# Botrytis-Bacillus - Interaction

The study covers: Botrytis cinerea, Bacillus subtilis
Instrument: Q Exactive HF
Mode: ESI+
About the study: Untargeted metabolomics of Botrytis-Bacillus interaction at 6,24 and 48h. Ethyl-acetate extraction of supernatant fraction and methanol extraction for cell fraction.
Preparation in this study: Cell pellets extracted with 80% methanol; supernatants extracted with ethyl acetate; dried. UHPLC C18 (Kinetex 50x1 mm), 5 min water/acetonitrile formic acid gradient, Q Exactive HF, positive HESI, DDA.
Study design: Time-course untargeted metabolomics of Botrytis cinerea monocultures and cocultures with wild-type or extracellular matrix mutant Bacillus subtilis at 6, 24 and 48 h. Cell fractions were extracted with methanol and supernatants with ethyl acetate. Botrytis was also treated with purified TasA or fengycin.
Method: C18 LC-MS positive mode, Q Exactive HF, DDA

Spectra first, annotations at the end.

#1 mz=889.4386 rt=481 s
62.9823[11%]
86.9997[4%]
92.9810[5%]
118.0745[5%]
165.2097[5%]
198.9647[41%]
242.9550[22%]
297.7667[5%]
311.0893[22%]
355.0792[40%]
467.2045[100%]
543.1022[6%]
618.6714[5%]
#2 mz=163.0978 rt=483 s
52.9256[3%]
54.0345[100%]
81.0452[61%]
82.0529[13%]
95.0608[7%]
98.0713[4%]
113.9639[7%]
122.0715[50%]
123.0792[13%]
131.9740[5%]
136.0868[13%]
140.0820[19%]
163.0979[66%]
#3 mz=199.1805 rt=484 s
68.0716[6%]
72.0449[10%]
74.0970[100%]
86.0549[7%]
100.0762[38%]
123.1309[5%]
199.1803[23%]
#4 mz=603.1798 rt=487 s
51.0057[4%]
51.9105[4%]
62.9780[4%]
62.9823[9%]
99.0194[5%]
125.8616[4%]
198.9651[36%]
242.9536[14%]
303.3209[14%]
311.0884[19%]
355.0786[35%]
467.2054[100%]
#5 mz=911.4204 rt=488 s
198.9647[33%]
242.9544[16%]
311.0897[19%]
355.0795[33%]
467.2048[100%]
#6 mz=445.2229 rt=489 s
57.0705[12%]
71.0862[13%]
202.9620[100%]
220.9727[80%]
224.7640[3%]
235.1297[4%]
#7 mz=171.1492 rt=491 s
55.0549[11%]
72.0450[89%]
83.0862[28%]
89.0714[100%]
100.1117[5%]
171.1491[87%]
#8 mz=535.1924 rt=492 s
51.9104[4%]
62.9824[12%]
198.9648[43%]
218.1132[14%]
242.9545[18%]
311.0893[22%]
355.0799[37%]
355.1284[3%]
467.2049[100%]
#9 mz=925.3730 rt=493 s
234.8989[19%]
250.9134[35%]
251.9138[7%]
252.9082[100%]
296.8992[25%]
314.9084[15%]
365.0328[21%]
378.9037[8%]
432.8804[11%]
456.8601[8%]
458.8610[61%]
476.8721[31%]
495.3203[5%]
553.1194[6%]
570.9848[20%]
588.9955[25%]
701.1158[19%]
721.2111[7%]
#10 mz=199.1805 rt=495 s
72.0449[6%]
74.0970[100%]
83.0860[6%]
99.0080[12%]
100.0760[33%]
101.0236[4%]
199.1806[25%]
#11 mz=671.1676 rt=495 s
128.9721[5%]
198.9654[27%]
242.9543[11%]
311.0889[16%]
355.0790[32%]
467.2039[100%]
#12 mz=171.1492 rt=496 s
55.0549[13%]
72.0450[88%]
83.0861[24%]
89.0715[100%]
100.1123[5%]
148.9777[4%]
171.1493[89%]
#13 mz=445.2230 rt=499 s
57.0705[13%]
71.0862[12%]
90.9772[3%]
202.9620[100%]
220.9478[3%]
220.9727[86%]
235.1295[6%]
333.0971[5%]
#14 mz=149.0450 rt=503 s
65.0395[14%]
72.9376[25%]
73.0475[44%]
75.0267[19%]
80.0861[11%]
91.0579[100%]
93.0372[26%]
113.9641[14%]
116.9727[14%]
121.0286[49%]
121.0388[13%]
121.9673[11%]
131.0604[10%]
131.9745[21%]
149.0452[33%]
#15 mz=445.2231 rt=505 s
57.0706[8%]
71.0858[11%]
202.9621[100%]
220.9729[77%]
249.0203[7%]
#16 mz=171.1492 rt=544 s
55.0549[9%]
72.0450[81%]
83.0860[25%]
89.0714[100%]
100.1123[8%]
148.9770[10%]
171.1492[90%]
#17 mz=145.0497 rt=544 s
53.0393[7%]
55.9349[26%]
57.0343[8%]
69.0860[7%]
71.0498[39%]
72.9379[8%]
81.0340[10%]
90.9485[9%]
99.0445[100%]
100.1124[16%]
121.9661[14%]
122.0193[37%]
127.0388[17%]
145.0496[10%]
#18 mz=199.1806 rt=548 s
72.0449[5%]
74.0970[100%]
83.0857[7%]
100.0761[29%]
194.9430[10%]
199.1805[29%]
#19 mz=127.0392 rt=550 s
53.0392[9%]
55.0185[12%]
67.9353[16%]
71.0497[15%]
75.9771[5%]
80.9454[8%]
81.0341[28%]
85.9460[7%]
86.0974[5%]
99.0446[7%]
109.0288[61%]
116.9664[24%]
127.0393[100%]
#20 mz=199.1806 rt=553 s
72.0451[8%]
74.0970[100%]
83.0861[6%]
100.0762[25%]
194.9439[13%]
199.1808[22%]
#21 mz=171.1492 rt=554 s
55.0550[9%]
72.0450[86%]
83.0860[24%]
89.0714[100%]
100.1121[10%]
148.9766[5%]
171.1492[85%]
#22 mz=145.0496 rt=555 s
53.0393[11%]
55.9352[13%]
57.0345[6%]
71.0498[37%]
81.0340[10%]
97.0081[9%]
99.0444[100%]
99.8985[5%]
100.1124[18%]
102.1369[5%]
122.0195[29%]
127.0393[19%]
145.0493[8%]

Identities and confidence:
1 (889.4386): No annotation.
2 (163.0978): The ion is C8H11N4+.
Peak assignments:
  m/z 163.0979 precursor
  m/z 136.0868 C7H10N3+ loss of HCN
  m/z 123.0792 C6H9N3+•
  m/z 122.0715 C6H8N3+ loss of C2H3N
  m/z 95.0608 C5H7N2+ loss of C3H4N2
  m/z 81.0452 C4H5N2+ loss of C4H6N2
  m/z 54.0345 C3H4N+
3 (199.1805): Likely formula C11H22N2O ([M+H]+, ion C11H23N2O+). Likely class: Organic carbonic acids and derivatives. (p = 0.94).
Chance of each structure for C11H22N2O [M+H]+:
  3-cyclohexyl-1,1-diethylurea, CCN(CC)C(=O)NC1CCCCC1 20%
  other 80%
Peak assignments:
  m/z 199.1803 precursor
  m/z 100.0762 C5H10NO+ loss of C6H13N
  m/z 74.0970 C4H12N+
  m/z 72.0449 C3H6NO+
4 (603.1798): Not annotated.
5 (911.4204): No annotation.
6 (445.2229): Docusate, CCCCC(CC)COC(=O)CC(C(=O)OCC(CC)CCCC)S(=O)(=O)O; C20H38O7S, [M+Na]+. No standard was run. Likely class: Fatty Acyls. (p = 0.90).
Chance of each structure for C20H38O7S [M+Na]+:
  Docusate, CCCCC(CC)COC(=O)CC(C(=O)OCC(CC)CCCC)S(=O)(=O)O 90%
  other 10%
Peak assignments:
  m/z 220.9727 C4H6NaO7S+
  m/z 202.9620 C4H4NaO6S+
  m/z 71.0862 C5H11+
  m/z 57.0705 C4H9+ (*CCCC)
7 (171.1492): Likely formula C9H18N2O ([M+H]+, ion C9H19N2O+). (p = 0.90).
Chance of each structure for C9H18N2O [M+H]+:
  3-Cyclohexyl-1,1-dimethylurea, CN(C)C(=O)NC1CCCCC1 28%
  other 72%
Peak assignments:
  m/z 171.1491 precursor
  m/z 100.1117 C6H14N+ loss of C3H5NO
  m/z 89.0714 C3H9N2O+ loss of C6H10
  m/z 83.0862 C6H11+ loss of C3H8N2O
  m/z 72.0450 C3H6NO+ loss of C6H13N
  m/z 55.0549 C4H7+
8 (535.1924): Not annotated.
9 (925.3730): Not annotated.
10 (199.1805): Likely formula C11H22N2O ([M+H]+, ion C11H23N2O+).
Chance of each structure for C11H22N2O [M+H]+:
  3-cyclohexyl-1,1-diethylurea, CCN(CC)C(=O)NC1CCCCC1 20%
  other 80%
Peak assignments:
  m/z 199.1806 precursor
  m/z 100.0760 C5H10NO+ loss of C6H13N
  m/z 83.0860 C6H11+
  m/z 74.0970 C4H12N+
  m/z 72.0449 C3H6NO+
11 (671.1676): Not annotated.
12 (171.1492): Likely formula C9H18N2O ([M+H]+, ion C9H19N2O+).
Chance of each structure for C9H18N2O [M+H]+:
  3-Cyclohexyl-1,1-dimethylurea, CN(C)C(=O)NC1CCCCC1 28%
  other 72%
Peak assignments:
  m/z 171.1493 precursor
  m/z 100.1123 C6H14N+ loss of C3H5NO
  m/z 89.0715 C3H9N2O+ loss of C6H10
  m/z 83.0861 C6H11+ loss of C3H8N2O
  m/z 72.0450 C3H6NO+ loss of C6H13N
  m/z 55.0549 C4H7+
13 (445.2230): Docusate, CCCCC(CC)COC(=O)CC(C(=O)OCC(CC)CCCC)S(=O)(=O)O; C20H38O7S, [M+Na]+. No standard was run. Likely class: Fatty Acyls.
Chance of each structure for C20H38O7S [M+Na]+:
  Docusate, CCCCC(CC)COC(=O)CC(C(=O)OCC(CC)CCCC)S(=O)(=O)O 90%
  other 10%
Peak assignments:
  m/z 220.9727 C4H6NaO7S+
  m/z 202.9620 C4H4NaO6S+
  m/z 71.0862 C5H11+
  m/z 57.0705 C4H9+ (*CCCC)
14 (149.0450): No confident match or formula.
15 (445.2231): Docusate, CCCCC(CC)COC(=O)CC(C(=O)OCC(CC)CCCC)S(=O)(=O)O; C20H38O7S, [M+Na]+. No standard was run. Likely class: Fatty Acyls. (p = 0.90).
Chance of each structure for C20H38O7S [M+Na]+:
  Docusate, CCCCC(CC)COC(=O)CC(C(=O)OCC(CC)CCCC)S(=O)(=O)O 90%
  other 10%
Peak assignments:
  m/z 220.9729 C4H6NaO7S+
  m/z 202.9621 C4H4NaO6S+
  m/z 71.0858 C5H11+
  m/z 57.0706 C4H9+ (*CCCC)
16 (171.1492): Likely formula C9H18N2O ([M+H]+, ion C9H19N2O+).
Chance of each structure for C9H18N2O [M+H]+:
  3-Cyclohexyl-1,1-dimethylurea, CN(C)C(=O)NC1CCCCC1 28%
  other 72%
Peak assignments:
  m/z 171.1492 precursor
  m/z 100.1123 C6H14N+ loss of C3H5NO
  m/z 89.0714 C3H9N2O+ loss of C6H10
  m/z 83.0860 C6H11+ loss of C3H8N2O
  m/z 72.0450 C3H6NO+ loss of C6H13N
  m/z 55.0549 C4H7+
17 (145.0497): The ion is C6H9O4+. May be an in-source fragment.
Peak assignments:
  m/z 145.0496 precursor
  m/z 127.0388 C6H7O3+ loss of H2O
  m/z 99.0445 C5H7O2+ loss of CH2O2
  m/z 81.0340 C5H5O+ loss of CH2O2 + H2O
  m/z 71.0498 C4H7O+ loss of C2H2O3
  m/z 57.0343 C3H5O+ loss of C3H4O3
  m/z 53.0393 C4H5+ loss of C2H4O4
18 (199.1806): Likely formula C11H22N2O ([M+H]+, ion C11H23N2O+). Likely class: Organic carbonic acids and derivatives. (p = 0.95).
Chance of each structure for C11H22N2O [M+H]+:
  3-cyclohexyl-1,1-diethylurea, CCN(CC)C(=O)NC1CCCCC1 20%
  other 80%
Peak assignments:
  m/z 199.1805 precursor
  m/z 100.0761 C5H10NO+ loss of C6H13N
  m/z 83.0857 C6H11+
  m/z 74.0970 C4H12N+
  m/z 72.0449 C3H6NO+
19 (127.0392): The ion is C6H7O3+.
Peak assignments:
  m/z 127.0393 precursor
  m/z 109.0288 C6H5O2+ loss of H2O
  m/z 99.0446 C5H7O2+ loss of CO
  m/z 81.0341 C5H5O+ loss of CH2O2
  m/z 71.0497 C4H7O+ loss of C2O2
  m/z 55.0185 C3H3O+ loss of C3H4O2
  m/z 53.0392 C4H5+ loss of C2H2O3
20 (199.1806): Likely formula C11H22N2O ([M+H]+, ion C11H23N2O+). Likely class: Organic carbonic acids and derivatives.
Chance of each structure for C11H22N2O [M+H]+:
  3-cyclohexyl-1,1-diethylurea, CCN(CC)C(=O)NC1CCCCC1 20%
  other 80%
Peak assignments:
  m/z 199.1808 precursor
  m/z 100.0762 C5H10NO+ loss of C6H13N
  m/z 83.0861 C6H11+
  m/z 74.0970 C4H12N+
  m/z 72.0451 C3H6NO+
21 (171.1492): Likely formula C9H18N2O ([M+H]+, ion C9H19N2O+). (p = 0.90).
Chance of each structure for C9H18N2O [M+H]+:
  3-Cyclohexyl-1,1-dimethylurea, CN(C)C(=O)NC1CCCCC1 28%
  other 72%
Peak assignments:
  m/z 171.1492 precursor
  m/z 100.1121 C6H14N+ loss of C3H5NO
  m/z 89.0714 C3H9N2O+ loss of C6H10
  m/z 83.0860 C6H11+ loss of C3H8N2O
  m/z 72.0450 C3H6NO+ loss of C6H13N
  m/z 55.0550 C4H7+
22 (145.0496): The ion is C6H9O4+. May be an in-source fragment. (p = 1.00).
Peak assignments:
  m/z 145.0493 precursor
  m/z 127.0393 C6H7O3+ loss of H2O
  m/z 99.0444 C5H7O2+ loss of CH2O2
  m/z 81.0340 C5H5O+ loss of CH2O2 + H2O
  m/z 71.0498 C4H7O+ loss of C2H2O3
  m/z 57.0345 C3H5O+ loss of C3H4O3
  m/z 53.0393 C4H5+ loss of C2H4O4
